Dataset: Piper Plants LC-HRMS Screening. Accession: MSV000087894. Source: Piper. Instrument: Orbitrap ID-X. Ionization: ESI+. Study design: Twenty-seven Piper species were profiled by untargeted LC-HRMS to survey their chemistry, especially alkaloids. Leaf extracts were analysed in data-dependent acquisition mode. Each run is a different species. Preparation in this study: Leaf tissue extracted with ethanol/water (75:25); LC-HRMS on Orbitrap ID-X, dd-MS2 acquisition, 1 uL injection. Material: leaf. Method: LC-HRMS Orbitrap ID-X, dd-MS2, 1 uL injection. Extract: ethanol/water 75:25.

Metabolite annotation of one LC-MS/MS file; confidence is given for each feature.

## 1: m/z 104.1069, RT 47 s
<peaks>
(58.065,202) <C3H8N+ (loss of C2H6O)>
(59.073,47)
(60.081,1000) <C3H10N+ (loss of C2H4O)>
(69.033,82)
(87.044,54)
(104.107,428) <precursor>
</peaks>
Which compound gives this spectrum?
The ion is C5H14NO+. Possibly formed in the source. Confidence 1.00.

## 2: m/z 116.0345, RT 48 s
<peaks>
(53.002,193) <C3HO+ (loss of CH5NO2)>
(55.018,37)
(70.029,208) <C3H4NO+ (loss of CH2O2)>
(70.065,117)
(71.013,89) <C3H3O2+ (loss of CH3NO)>
(74.024,1000) <C2H4NO2+ (loss of C2H2O)>
(74.937,23)
(88.039,285) <C3H6NO2+ (loss of CO)>
(98.024,23)
(99.008,73) <C4H3O3+ (loss of NH3)>
</peaks>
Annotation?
The ion is C4H6NO3+. Confidence 1.00.

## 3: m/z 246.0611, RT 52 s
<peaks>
(55.018,339) <C3H3O+>
(56.050,130) <C3H6N+>
(57.034,67) <C3H5O+>
(70.029,154) <C3H4NO+>
(72.045,133) <C3H6NO+>
(73.029,319) <C3H5O2+>
(74.024,409) <C2H4NO2+>
(82.029,179) <C4H4NO+>
(84.045,155) <C4H6NO+>
(85.029,303) <C4H5O2+>
(88.040,66) <C3H6NO2+>
(95.013,298) <C5H3O2+>
(98.024,72) <C4H4NO2+>
(100.040,215) <C4H6NO2+>
(102.056,157) <C4H8NO2+>
(110.024,64) <C5H4NO2+>
(110.061,63) <C6H8NO+>
(112.040,61) <C5H6NO2+>
(113.024,66) <C5H5O3+>
(128.035,1000) <C5H6NO3+>
(138.056,51)
(174.041,322)
</peaks>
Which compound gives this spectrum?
The ion is C9H12NO7+. Class: Carboxylic acids and derivatives. Confidence 0.96.

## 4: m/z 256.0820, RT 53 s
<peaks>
(55.018,63) <C3H3O+>
(55.934,111)
(57.033,76) <C3H5O+>
(69.033,42) <C4H5O+>
(73.028,23)
(80.049,23)
(85.028,44) <C4H5O2+>
(96.044,23)
(124.039,1000) <C6H6NO2+>
(153.911,61)
(170.914,44)
(171.922,292)
(185.901,108)
(188.924,23)
(199.953,51)
</peaks>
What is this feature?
C11H14NO6+; most likely C11H13NO6 as [M+H]+. No structure assigned. Confidence 0.98.
Chance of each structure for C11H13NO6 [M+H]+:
ribosylnicotinic acid, O=C([O-])c1ccc[n+](C2OC(CO)C(O)C2O)c1: 47%
O=C([O-])c1ccc[n+](C2OCC(O)C(O)C2O)c1: 10%
O=C(OC1OC(CO)C(O)C1O)c1cccnc1: 8%
not listed: 35%

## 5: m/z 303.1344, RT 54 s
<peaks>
(70.065,44) <C4H8N+>
(71.049,1000) <C4H7O+>
(98.060,656) <C5H8NO+>
(99.044,277) <C5H7O2+>
(110.060,55) <C6H8NO+>
(116.071,477) <C5H10NO2+>
(138.055,58) <C7H8NO2+>
(140.071,516) <C7H10NO2+>
(142.086,58) <C7H12NO2+>
(152.071,79) <C8H10NO2+>
(159.946,27)
(164.071,236) <C9H10NO2+>
(176.071,203) <C10H10NO2+>
(177.956,54)
(178.087,48) <C10H12NO2+>
(186.924,46)
(188.092,147) <C8H14NO4+>
(190.086,65) <C11H12NO2+>
(208.097,35)
(218.082,64) <C12H12NO3+ (loss of C4H7NO)>
(238.110,31)
(250.108,59) <C13H16NO4+ (loss of C3H3N)>
</peaks>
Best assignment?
C16H19N2O4+; most likely C16H18N2O4 as [M+H]+. No structure assigned. Confidence 0.92.
Chance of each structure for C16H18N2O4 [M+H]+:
Cc1ncc(CO)c(C2NCCc3cc(O)c(O)cc32)c1O: 24%
N=C(CCc1noc2c1C(=O)CCC2)C1=C(O)CCCC1=O: 5%
Cc1cc(O)c(C2NCCc3cc(O)c(O)cc32)c(=O)n1C (in silico): 3%
not listed: 68%

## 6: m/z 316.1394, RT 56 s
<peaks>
(61.028,33)
(69.033,35)
(71.049,77) <C4H7O+>
(83.049,146) <C5H7O+>
(85.028,105) <C4H5O2+>
(91.054,84) <C7H7+>
(97.028,30)
(101.060,349) <C5H9O2+>
(119.049,57) <C8H7O+>
(137.060,1000) <C8H9O2+>
(149.060,42) <C9H9O2+>
(151.076,39)
(154.050,338) <C7H8NO3+>
(164.071,107) <C9H10NO2+>
(166.087,114) <C9H12NO2+>
(167.090,103)
(178.086,151) <C10H12NO2+>
(179.071,39)
(218.082,23)
(220.097,36)
</peaks>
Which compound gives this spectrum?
The ion is C14H22NO7+. Confidence 1.00.

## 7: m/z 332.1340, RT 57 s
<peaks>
(69.033,34)
(85.028,46) <C4H5O2+>
(97.028,24)
(106.065,37)
(108.081,1000) <C7H10N+>
(123.068,24)
(124.076,51) <C7H10NO+>
(134.060,51) <C8H8NO+>
(136.076,126) <C8H10NO+>
(152.071,696) <C8H10NO2+>
(170.081,31)
</peaks>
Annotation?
The ion is C14H22NO8+. Class: Pyridines and derivatives. Confidence 1.00.

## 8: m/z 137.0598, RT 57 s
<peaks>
(53.038,210) <C4H5+ (loss of C4H4O2)>
(53.939,29)
(55.029,78)
(55.054,429) <C4H7+ (loss of C4H2O2)>
(59.049,60)
(61.028,46) <C2H5O2+ (loss of C6H4)>
(65.038,296) <C5H5+ (loss of C3H4O2)>
(67.054,29)
(71.049,128) <C4H7O+ (loss of C4H2O)>
(72.937,28)
(79.054,89) <C6H7+ (loss of C2H2O2)>
(81.070,90) <C6H9+ (loss of C2O2)>
(82.040,32)
(83.049,192) <C5H7O+ (loss of C3H2O)>
(91.054,1000) <C7H7+ (loss of CH2O2)>
(94.040,182)
(95.049,33)
(110.035,257)
(112.050,28)
(119.035,176)
(119.049,66) <C8H7O+ (loss of H2O)>
(137.060,111) <precursor>
</peaks>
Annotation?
The ion is C8H9O2+. Possibly formed in the source. Confidence 1.00.
